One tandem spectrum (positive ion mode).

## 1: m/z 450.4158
89.060 [61]
90.977 [4]
107.070 [6] <C4H11O3+>
133.086 [37]
151.097 [7] <C6H15O4+>
162.998 [6]
177.112 [7]
195.123 [100] <C8H19O5+>
196.126 [13]
Likely formula C25H52O5 ([M+NH4]+, ion C25H56NO5+). Likely class: Organooxygen compounds. Confidence 0.93. Retention 720 s.
Ranked candidates for C25H52O5 [M+NH4]+: 2-[2-[2-(2-heptadecoxyethoxy)ethoxy]ethoxy]ethanol, CCCCCCCCCCCCCCCCCOCCOCCOCCOCCO (24%) | CCCCCCCCCCCCCCCC(C)OCCOCCOCCOCCO (in silico) (3%) | not listed (73%)

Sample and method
Instrument: Q Exactive
Study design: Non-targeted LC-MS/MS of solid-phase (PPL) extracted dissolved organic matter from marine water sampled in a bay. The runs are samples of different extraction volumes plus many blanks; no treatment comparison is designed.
Method: positive mode
Run type: blank
Study: Marine DOM Hawaii K-Bay Survey
Repository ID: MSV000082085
